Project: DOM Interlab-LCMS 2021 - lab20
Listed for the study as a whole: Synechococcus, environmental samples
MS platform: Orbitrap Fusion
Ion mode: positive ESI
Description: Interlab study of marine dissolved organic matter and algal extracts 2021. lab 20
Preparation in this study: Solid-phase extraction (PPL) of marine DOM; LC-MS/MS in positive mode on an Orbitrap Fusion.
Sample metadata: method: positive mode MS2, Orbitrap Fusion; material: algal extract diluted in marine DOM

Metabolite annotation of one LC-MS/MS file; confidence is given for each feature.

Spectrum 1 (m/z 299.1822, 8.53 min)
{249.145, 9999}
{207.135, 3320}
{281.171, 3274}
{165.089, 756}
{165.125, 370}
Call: Composition C16H27O5+; not identified further.
Annotated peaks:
  281.171 C16H25O4+ (H2O lost)
  249.145 C15H21O3+ (CH6O2 lost)
  207.135 C13H19O2+ (C3H8O3 lost)
  165.089 C10H13O2+

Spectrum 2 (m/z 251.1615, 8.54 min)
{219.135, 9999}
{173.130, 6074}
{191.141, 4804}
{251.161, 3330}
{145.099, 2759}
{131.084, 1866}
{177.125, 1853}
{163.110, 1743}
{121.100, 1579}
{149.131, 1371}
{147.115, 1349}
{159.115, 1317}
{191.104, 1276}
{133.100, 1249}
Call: Composition C15H23O3+; not identified further.
Annotated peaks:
  251.161 C15H23O3+ precursor
  219.135 C14H19O2+ (CH4O lost)
  191.141 C13H19O+ (C2H4O2 lost)
  191.104 C12H15O2+ (C3H8O lost)
  177.125 C12H17O+ (C3H6O2 lost)
  173.130 C13H17+ (C2H6O3 lost)
  163.110 C11H15O+ (C4H8O2 lost)
  159.115 C12H15+ (C3H8O3 lost)
  149.131 C11H17+
  147.115 C11H15+
  145.099 C11H13+
  133.100 C10H13+
  131.084 C10H11+
  121.100 C9H13+

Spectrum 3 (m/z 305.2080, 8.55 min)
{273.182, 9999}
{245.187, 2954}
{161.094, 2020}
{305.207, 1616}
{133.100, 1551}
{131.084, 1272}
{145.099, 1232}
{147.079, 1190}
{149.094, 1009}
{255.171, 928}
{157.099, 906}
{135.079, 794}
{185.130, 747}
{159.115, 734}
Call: Composition C19H29O3+; not identified further.
Annotated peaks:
  305.207 C19H29O3+ precursor
  273.182 C18H25O2+ (CH4O lost)
  255.171 C18H23O+ (CH6O2 lost)
  245.187 C17H25O+ (C2H4O2 lost)
  185.130 C14H17+
  161.094 C11H13O+
  159.115 C12H15+
  157.099 C12H13+
  149.094 C10H13O+
  147.079 C10H11O+
  145.099 C11H13+
  135.079 C9H11O+
  133.100 C10H13+
  131.084 C10H11+

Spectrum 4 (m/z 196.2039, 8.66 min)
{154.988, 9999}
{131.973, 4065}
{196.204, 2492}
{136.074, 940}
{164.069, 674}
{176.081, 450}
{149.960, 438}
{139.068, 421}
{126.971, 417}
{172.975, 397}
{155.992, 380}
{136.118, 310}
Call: Unassigned.

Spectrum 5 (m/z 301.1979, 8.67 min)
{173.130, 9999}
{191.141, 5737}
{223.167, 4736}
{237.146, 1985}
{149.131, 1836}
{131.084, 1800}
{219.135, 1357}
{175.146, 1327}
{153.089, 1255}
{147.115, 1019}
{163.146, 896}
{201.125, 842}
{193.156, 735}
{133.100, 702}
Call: Likely formula C16H28O5 ([M+H]+, ion C16H29O5+).
Annotated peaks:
  237.146 C14H21O3+ (C2H8O2 lost)
  223.167 C14H23O2+ (C2H6O3 lost)
  219.135 C14H19O2+ (C2H10O3 lost)
  201.125 C14H17O+
  193.156 C13H21O+
  191.141 C13H19O+
  175.146 C13H19+
  173.130 C13H17+
  163.146 C12H19+
  153.089 C9H13O2+
  149.131 C11H17+
  147.115 C11H15+
  133.100 C10H13+
  131.084 C10H11+

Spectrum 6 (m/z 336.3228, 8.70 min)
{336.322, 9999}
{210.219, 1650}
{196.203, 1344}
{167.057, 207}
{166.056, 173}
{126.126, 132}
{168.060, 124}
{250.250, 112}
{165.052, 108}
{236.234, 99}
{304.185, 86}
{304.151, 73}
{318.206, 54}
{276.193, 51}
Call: Composition C22H42NO+; not identified further.
Annotated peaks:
  336.322 C22H42NO+ precursor
  250.250 C17H32N+ (C5H10O lost)
  236.234 C16H30N+
  210.219 C14H28N+
  196.203 C13H26N+
  126.126 C8H16N+

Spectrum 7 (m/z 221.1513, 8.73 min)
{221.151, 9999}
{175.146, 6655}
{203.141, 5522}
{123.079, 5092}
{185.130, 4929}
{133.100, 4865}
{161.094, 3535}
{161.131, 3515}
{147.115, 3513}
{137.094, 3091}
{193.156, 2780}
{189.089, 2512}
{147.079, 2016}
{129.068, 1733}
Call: Composition C14H21O2+; not identified further.
Annotated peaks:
  221.151 C14H21O2+ precursor
  203.141 C14H19O+ (H2O lost)
  193.156 C13H21O+ (CO lost)
  185.130 C14H17+ (2 H2O lost)
  175.146 C13H19+ (CH2O2 lost)
  161.131 C12H17+ (C2H4O2 lost)
  161.094 C11H13O+ (C3H8O lost)
  147.115 C11H15+ (C3H6O2 lost)
  147.079 C10H11O+ (C4H10O lost)
  137.094 C9H13O+ (C5H8O lost)
  133.100 C10H13+ (C4H8O2 lost)
  123.079 C8H11O+ (C6H10O lost)

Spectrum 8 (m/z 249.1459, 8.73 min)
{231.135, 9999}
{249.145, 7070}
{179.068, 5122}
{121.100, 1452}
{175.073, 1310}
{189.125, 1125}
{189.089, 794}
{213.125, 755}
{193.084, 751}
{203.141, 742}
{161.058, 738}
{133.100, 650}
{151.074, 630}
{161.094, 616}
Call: Composition C15H21O3+; not identified further.
Annotated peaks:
  249.145 C15H21O3+ precursor
  231.135 C15H19O2+ (H2O lost)
  213.125 C15H17O+ (2 H2O lost)
  203.141 C14H19O+ (CH2O2 lost)
  193.084 C11H13O3+ (C4H8 lost)
  189.125 C13H17O+ (C2H4O2 lost)
  189.089 C12H13O2+ (C3H8O lost)
  179.068 C10H11O3+ (C5H10 lost)
  175.073 C11H11O2+ (C4H10O lost)
  161.094 C11H13O+ (C4H8O2 lost)
  161.058 C10H9O2+ (C5H12O lost)
  151.074 C9H11O2+ (C6H10O lost)
  133.100 C10H13+
  121.100 C9H13+

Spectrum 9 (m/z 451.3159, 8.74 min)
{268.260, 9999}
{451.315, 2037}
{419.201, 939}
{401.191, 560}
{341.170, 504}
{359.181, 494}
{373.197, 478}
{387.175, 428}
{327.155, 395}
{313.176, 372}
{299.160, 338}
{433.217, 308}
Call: Unknown.

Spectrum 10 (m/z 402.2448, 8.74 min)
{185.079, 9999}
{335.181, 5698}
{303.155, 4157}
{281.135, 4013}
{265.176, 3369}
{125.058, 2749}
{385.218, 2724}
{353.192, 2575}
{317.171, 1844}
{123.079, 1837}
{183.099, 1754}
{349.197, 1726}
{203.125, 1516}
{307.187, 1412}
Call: Likely formula C20H32O7 ([M+NH4]+, ion C20H36NO7+).
Annotated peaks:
  385.218 C20H33O7+ (NH3 lost)
  353.192 C19H29O6+ (CH7NO lost)
  349.197 C20H29O5+ (2 H2O + NH3 lost)
  335.181 C19H27O5+ (CH9NO2 lost)
  317.171 C19H25O4+ (CH11NO3 lost)
  307.187 C18H27O4+ (C2H9NO3 lost)
  303.155 C18H23O4+ (C2H13NO3 lost)
  265.176 C16H25O3+
  203.125 C10H19O4+
  185.079 C9H13O4+
  183.099 C10H15O3+
  125.058 C7H9O2+
  123.079 C8H11O+

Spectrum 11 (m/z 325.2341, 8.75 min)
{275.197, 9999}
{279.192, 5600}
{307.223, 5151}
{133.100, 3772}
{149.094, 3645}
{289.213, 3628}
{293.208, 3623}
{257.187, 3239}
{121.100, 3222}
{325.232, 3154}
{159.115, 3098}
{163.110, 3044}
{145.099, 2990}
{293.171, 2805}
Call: Composition C19H33O4+; not identified further.
Annotated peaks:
  325.232 C19H33O4+ precursor
  307.223 C19H31O3+ (H2O lost)
  293.208 C18H29O3+ (CH4O lost)
  289.213 C19H29O2+ (2 H2O lost)
  279.192 C17H27O3+ (C2H6O lost)
  275.197 C18H27O2+ (CH6O2 lost)
  257.187 C18H25O+ (CH8O3 lost)
  163.110 C11H15O+
  159.115 C12H15+
  149.094 C10H13O+
  145.099 C11H13+
  133.100 C10H13+
  121.100 C9H13+

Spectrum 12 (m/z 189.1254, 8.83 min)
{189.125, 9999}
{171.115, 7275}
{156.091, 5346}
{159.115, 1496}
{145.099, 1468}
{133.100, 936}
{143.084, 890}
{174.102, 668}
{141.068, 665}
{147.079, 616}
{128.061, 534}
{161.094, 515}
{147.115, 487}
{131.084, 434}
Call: Composition C13H17O+; not identified further.
Annotated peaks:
  189.125 C13H17O+ precursor
  171.115 C13H15+ (H2O lost)
  161.094 C11H13O+ (C2H4 lost)
  159.115 C12H15+ (CH2O lost)
  156.091 C12H12+•
  147.115 C11H15+ (C2H2O lost)
  147.079 C10H11O+ (C3H6 lost)
  145.099 C11H13+ (C2H4O lost)
  143.084 C11H11+ (C2H6O lost)
  141.068 C11H9+ (C2H8O lost)
  133.100 C10H13+ (C3H4O lost)
  131.084 C10H11+ (C3H6O lost)

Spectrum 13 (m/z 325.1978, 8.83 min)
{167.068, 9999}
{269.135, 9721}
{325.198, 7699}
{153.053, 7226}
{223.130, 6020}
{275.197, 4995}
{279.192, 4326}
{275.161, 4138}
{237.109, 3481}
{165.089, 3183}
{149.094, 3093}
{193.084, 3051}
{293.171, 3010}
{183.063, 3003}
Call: Composition C18H29O5+; not identified further.
Annotated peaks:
  325.198 C18H29O5+ precursor
  293.171 C17H25O4+ (CH4O lost)
  279.192 C17H27O3+ (CH2O2 lost)
  275.161 C17H23O3+ (CH6O2 lost)
  269.135 C14H21O5+ (C4H8 lost)
  237.109 C13H17O4+ (C5H12O lost)
  223.130 C13H19O3+
  193.084 C11H13O3+
  183.063 C9H11O4+
  167.068 C9H11O3+
  165.089 C10H13O2+
  153.053 C8H9O3+
  149.094 C10H13O+

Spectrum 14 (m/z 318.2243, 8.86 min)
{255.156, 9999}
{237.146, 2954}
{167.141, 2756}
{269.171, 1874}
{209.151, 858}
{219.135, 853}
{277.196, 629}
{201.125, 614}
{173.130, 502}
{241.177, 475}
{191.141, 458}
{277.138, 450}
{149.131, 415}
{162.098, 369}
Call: Likely formula C16H28O5 ([M+NH4]+, ion C16H32NO5+).
Annotated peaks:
  269.171 C15H25O4+ (CH7NO lost)
  255.156 C14H23O4+ (C2H9NO lost)
  241.177 C14H25O3+ (C2H7NO2 lost)
  237.146 C14H21O3+ (C2H11NO2 lost)
  219.135 C14H19O2+ (C2H13NO3 lost)
  209.151 C13H21O2+
  201.125 C14H17O+
  191.141 C13H19O+
  173.130 C13H17+
  167.141 C11H19O+
  149.131 C11H17+
Possible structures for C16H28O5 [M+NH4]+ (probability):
  dimethyl 3-oxotetradecanedioate, COC(=O)CCCCCCCCCCC(=O)CC(=O)OC 0.33
  none of these 0.67

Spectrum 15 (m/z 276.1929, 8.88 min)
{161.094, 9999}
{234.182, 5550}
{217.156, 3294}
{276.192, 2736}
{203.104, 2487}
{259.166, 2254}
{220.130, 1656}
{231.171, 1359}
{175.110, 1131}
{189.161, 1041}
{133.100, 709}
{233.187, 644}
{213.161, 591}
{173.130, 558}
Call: Composition C17H26NO2+; not identified further.
Annotated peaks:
  276.192 C17H26NO2+ precursor
  259.166 C17H23O2+ (NH3 lost)
  234.182 C15H24NO+ (C2H2O lost)
  233.187 C16H25O+ (HNCO lost)
  231.171 C16H23O+ (CH3NO lost)
  220.130 C13H18NO2+ (C4H8 lost)
  217.156 C15H21O+ (C2H5NO lost)
  213.161 C16H21+ (CH5NO2 lost)
  203.104 C13H15O2+ (C4H11N lost)
  189.161 C14H21+ (C3H5NO2 lost)
  175.110 C12H15O+
  173.130 C13H17+
  161.094 C11H13O+
  133.100 C10H13+

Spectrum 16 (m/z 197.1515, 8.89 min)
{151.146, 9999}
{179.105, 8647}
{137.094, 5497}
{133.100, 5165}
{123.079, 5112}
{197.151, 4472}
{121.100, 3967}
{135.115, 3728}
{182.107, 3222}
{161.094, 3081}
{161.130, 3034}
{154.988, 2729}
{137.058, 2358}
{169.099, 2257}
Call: Composition C12H21O2+; not identified further.
Annotated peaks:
  197.151 C12H21O2+ precursor
  161.130 C12H17+ (2 H2O lost)
  151.146 C11H19+ (CH2O2 lost)
  137.094 C9H13O+ (C3H8O lost)
  135.115 C10H15+ (C2H6O2 lost)
  133.100 C10H13+ (C2H8O2 lost)
  123.079 C8H11O+ (C4H10O lost)
  121.100 C9H13+ (C3H8O2 lost)

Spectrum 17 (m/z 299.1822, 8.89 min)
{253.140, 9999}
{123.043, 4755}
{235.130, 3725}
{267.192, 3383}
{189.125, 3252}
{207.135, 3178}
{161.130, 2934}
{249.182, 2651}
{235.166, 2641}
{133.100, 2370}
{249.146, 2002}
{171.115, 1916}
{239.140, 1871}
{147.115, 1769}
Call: Composition C16H27O5+; not identified further.
Annotated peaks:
  253.140 C14H21O4+ (C2H6O lost)
  249.146 C15H21O3+ (CH6O2 lost)
  235.166 C15H23O2+ (CH2O2 + H2O lost)
  235.130 C14H19O3+ (C2H8O2 lost)
  207.135 C13H19O2+ (C3H8O3 lost)
  189.125 C13H17O+
  171.115 C13H15+
  161.130 C12H17+
  147.115 C11H15+
  133.100 C10H13+
  123.043 C7H7O2+

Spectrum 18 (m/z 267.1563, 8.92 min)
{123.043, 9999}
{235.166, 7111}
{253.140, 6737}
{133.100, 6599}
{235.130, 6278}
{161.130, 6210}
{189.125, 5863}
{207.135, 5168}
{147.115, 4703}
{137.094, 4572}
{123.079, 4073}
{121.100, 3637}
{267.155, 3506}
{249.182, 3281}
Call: Composition C15H23O4+; not identified further.
Annotated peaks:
  267.155 C15H23O4+ precursor
  253.140 C14H21O4+ (CH2 lost)
  235.130 C14H19O3+ (CH4O lost)
  207.135 C13H19O2+ (C2H4O2 lost)
  189.125 C13H17O+ (C2H6O3 lost)
  161.130 C12H17+
  147.115 C11H15+
  137.094 C9H13O+
  133.100 C10H13+
  123.079 C8H11O+
  123.043 C7H7O2+
  121.100 C9H13+

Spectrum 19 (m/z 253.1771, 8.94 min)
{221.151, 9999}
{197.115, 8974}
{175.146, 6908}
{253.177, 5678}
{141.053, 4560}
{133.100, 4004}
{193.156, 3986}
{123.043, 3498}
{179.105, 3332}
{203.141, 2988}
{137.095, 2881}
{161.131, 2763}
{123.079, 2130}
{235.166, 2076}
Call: Likely formula C15H24O3 ([M+H]+, ion C15H25O3+).
Annotated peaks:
  253.177 C15H25O3+ precursor
  235.166 C15H23O2+ (H2O lost)
  221.151 C14H21O2+ (CH4O lost)
  203.141 C14H19O+ (CH6O2 lost)
  197.115 C11H17O3+ (C4H8 lost)
  193.156 C13H21O+ (C2H4O2 lost)
  179.105 C11H15O2+ (C4H10O lost)
  175.146 C13H19+ (C2H6O3 lost)
  161.131 C12H17+ (C3H8O3 lost)
  141.053 C7H9O3+
  137.095 C9H13O+
  133.100 C10H13+
  123.079 C8H11O+
  123.043 C7H7O2+

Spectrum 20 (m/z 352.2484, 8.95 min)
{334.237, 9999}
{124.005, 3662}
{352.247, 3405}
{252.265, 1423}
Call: Likely formula C17H37NO4S ([M+H]+, ion C17H38NO4S+). Likely class: Organic sulfonic acids and derivatives.
Annotated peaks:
  352.247 C17H38NO4S+ precursor
  334.237 C17H36NO3S+ (H2O lost)
  252.265 C17H34N+ (H4O4S lost)
  124.005 C2H6NO3S+
Possible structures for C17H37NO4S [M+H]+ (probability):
  Capnine, CC(C)CCCCCCCCCCCC(O)C(N)CS(=O)(=O)O 0.22
  CCCCCCCCCCCCCCC(O)C(N)CS(=O)(=O)O (in silico) 0.07
  none of these 0.71

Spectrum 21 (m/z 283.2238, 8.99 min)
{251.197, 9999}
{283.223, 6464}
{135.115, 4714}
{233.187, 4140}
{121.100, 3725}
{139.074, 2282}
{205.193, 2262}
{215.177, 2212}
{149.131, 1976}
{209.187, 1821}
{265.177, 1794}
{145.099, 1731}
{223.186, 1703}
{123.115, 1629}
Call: Composition C17H31O3+; not identified further.
Annotated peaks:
  283.223 C17H31O3+ precursor
  251.197 C16H27O2+ (CH4O lost)
  233.187 C16H25O+ (CH6O2 lost)
  215.177 C16H23+ (CH8O3 lost)
  209.187 C14H25O+ (C3H6O2 lost)
  205.193 C15H25+ (C2H6O3 lost)
  149.131 C11H17+
  145.099 C11H13+
  139.074 C8H11O2+
  135.115 C10H15+
  123.115 C9H15+
  121.100 C9H13+

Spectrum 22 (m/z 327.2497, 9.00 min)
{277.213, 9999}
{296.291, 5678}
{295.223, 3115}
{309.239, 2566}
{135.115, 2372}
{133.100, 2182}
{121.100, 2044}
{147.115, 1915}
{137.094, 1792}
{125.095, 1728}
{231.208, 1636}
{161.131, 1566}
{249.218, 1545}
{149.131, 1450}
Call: Likely formula C19H34O4 ([M+H]+, ion C19H35O4+).
Annotated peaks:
  309.239 C19H33O3+ (H2O lost)
  295.223 C18H31O3+ (CH4O lost)
  277.213 C18H29O2+ (CH6O2 lost)
  249.218 C17H29O+ (C2H6O3 lost)
  231.208 C17H27+ (C2H8O4 lost)
  161.131 C12H17+
  149.131 C11H17+
  147.115 C11H15+
  137.094 C9H13O+
  135.115 C10H15+
  133.100 C10H13+
  125.095 C8H13O+
  121.100 C9H13+

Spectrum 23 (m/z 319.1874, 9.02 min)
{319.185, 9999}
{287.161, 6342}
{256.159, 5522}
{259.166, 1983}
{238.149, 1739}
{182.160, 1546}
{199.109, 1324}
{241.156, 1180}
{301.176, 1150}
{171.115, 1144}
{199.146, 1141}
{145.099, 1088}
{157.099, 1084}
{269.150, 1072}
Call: Composition C19H27O4+; not identified further.
Annotated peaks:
  319.185 C19H27O4+ precursor
  301.176 C19H25O3+ (H2O lost)
  287.161 C18H23O3+ (CH4O lost)
  269.150 C18H21O2+ (CH6O2 lost)
  259.166 C17H23O2+ (C2H4O2 lost)
  241.156 C17H21O+ (C2H6O3 lost)
  199.146 C15H19+
  199.109 C14H15O+
  171.115 C13H15+
  157.099 C12H13+
  145.099 C11H13+

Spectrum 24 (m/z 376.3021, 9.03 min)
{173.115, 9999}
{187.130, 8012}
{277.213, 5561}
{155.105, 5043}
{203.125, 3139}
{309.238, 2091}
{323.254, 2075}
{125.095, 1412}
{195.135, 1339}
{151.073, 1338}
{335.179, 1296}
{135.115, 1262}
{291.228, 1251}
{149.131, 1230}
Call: Likely formula C20H38O5 ([M+NH4]+, ion C20H42NO5+).
Annotated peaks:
  323.254 C20H35O3+ (2 H2O + NH3 lost)
  309.238 C19H33O3+ (CH9NO2 lost)
  291.228 C19H31O2+ (CH11NO3 lost)
  277.213 C18H29O2+ (C2H13NO3 lost)
  203.125 C10H19O4+
  195.135 C12H19O2+
  187.130 C10H19O3+
  173.115 C9H17O3+
  155.105 C9H15O2+
  151.073 C9H11O2+
  149.131 C11H17+
  135.115 C10H15+
  125.095 C8H13O+

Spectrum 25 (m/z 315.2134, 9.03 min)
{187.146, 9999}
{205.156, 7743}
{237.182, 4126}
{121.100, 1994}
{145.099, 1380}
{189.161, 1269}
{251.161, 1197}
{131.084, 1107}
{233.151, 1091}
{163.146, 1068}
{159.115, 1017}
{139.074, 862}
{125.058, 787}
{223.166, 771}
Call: Likely formula C17H30O5 ([M+H]+, ion C17H31O5+).
Annotated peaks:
  251.161 C15H23O3+ (C2H8O2 lost)
  237.182 C15H25O2+ (C2H6O3 lost)
  233.151 C15H21O2+ (C2H10O3 lost)
  223.166 C14H23O2+ (C3H8O3 lost)
  205.156 C14H21O+
  189.161 C14H21+
  187.146 C14H19+
  163.146 C12H19+
  159.115 C12H15+
  145.099 C11H13+
  139.074 C8H11O2+
  131.084 C10H11+
  125.058 C7H9O2+
  121.100 C9H13+

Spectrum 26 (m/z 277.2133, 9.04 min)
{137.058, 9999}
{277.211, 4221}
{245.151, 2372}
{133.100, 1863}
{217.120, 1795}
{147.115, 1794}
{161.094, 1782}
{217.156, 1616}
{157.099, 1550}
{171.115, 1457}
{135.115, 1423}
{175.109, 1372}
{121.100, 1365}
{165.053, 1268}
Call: Composition C18H29O2+; not identified further.
Annotated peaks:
  277.211 C18H29O2+ precursor
  217.156 C15H21O+ (C3H8O lost)
  175.109 C12H15O+
  161.094 C11H13O+
  147.115 C11H15+
  137.058 C8H9O2+
  135.115 C10H15+
  133.100 C10H13+
  121.100 C9H13+

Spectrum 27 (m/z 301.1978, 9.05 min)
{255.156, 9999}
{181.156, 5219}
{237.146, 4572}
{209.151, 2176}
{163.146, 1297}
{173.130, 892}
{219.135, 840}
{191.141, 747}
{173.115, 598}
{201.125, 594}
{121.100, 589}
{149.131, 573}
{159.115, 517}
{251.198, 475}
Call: Likely formula C16H28O5 ([M+H]+, ion C16H29O5+).
Annotated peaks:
  255.156 C14H23O4+ (C2H6O lost)
  237.146 C14H21O3+ (C2H8O2 lost)
  219.135 C14H19O2+ (C2H10O3 lost)
  209.151 C13H21O2+ (C3H8O3 lost)
  201.125 C14H17O+
  191.141 C13H19O+
  181.156 C12H21O+
  173.130 C13H17+
  173.115 C9H17O3+
  163.146 C12H19+
  159.115 C12H15+
  149.131 C11H17+
  121.100 C9H13+

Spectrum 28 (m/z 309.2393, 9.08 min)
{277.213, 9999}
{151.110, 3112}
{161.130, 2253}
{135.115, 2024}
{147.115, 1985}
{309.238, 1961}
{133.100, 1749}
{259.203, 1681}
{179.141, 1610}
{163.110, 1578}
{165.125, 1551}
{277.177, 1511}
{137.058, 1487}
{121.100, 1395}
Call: Composition C19H33O3+; not identified further. Likely class: Fatty Acyls. May be an in-source fragment of 24.
Annotated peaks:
  309.238 C19H33O3+ precursor
  277.213 C18H29O2+ (CH4O lost)
  259.203 C18H27O+ (CH6O2 lost)
  179.141 C12H19O+
  165.125 C11H17O+
  163.110 C11H15O+
  161.130 C12H17+
  151.110 C10H15O+
  147.115 C11H15+
  137.058 C8H9O2+
  135.115 C10H15+
  133.100 C10H13+
  121.100 C9H13+

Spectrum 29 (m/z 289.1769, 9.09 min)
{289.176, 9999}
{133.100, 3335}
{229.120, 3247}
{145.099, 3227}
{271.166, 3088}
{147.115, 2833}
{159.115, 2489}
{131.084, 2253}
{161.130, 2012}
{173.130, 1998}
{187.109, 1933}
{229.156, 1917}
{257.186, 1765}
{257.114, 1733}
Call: Composition C18H25O3+; not identified further.
Annotated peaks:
  289.176 C18H25O3+ precursor
  271.166 C18H23O2+ (H2O lost)
  229.156 C16H21O+ (C2H4O2 lost)
  229.120 C15H17O2+ (C3H8O lost)
  187.109 C13H15O+
  173.130 C13H17+
  161.130 C12H17+
  159.115 C12H15+
  147.115 C11H15+
  145.099 C11H13+
  133.100 C10H13+
  131.084 C10H11+

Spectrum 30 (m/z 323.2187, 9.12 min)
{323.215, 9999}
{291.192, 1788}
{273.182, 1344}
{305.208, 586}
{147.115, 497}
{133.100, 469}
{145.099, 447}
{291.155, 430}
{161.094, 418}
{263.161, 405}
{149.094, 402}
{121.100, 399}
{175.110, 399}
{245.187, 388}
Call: No confident match or formula.

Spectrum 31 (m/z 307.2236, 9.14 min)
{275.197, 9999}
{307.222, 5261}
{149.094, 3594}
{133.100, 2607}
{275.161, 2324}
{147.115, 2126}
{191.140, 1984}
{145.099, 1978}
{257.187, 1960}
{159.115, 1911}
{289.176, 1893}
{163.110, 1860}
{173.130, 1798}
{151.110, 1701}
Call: Composition C19H31O3+; not identified further.
Annotated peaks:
  307.222 C19H31O3+ precursor
  275.197 C18H27O2+ (CH4O lost)
  257.187 C18H25O+ (CH6O2 lost)
  191.140 C13H19O+
  173.130 C13H17+
  163.110 C11H15O+
  159.115 C12H15+
  151.110 C10H15O+
  149.094 C10H13O+
  147.115 C11H15+
  145.099 C11H13+
  133.100 C10H13+

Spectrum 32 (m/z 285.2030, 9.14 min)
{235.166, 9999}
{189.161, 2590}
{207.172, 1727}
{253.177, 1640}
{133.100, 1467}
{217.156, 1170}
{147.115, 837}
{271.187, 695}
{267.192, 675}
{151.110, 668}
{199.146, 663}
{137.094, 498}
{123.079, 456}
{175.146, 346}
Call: Likely formula C16H28O4 ([M+H]+, ion C16H29O4+).
Annotated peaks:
  271.187 C15H27O4+ (CH2 lost)
  267.192 C16H27O3+ (H2O lost)
  253.177 C15H25O3+ (CH4O lost)
  235.166 C15H23O2+ (CH6O2 lost)
  217.156 C15H21O+ (CH8O3 lost)
  207.172 C14H23O+ (C2H6O3 lost)
  199.146 C15H19+ (CH10O4 lost)
  189.161 C14H21+ (C2H8O4 lost)
  151.110 C10H15O+
  147.115 C11H15+
  137.094 C9H13O+
  133.100 C10H13+
  123.079 C8H11O+

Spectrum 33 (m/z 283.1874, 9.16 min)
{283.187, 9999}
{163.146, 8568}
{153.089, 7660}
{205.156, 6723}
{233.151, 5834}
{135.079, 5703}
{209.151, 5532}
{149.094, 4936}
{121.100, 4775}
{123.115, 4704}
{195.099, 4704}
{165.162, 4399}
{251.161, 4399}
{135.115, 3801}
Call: Composition C16H27O4+; not identified further.
Annotated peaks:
  283.187 C16H27O4+ precursor
  251.161 C15H23O3+ (CH4O lost)
  233.151 C15H21O2+ (CH6O2 lost)
  209.151 C13H21O2+ (C3H6O2 lost)
  205.156 C14H21O+ (C2H6O3 lost)
  195.099 C11H15O3+ (C5H12O lost)
  165.162 C12H21+
  163.146 C12H19+
  153.089 C9H13O2+
  149.094 C10H13O+
  135.115 C10H15+
  135.079 C9H11O+
  123.115 C9H15+
  121.100 C9H13+
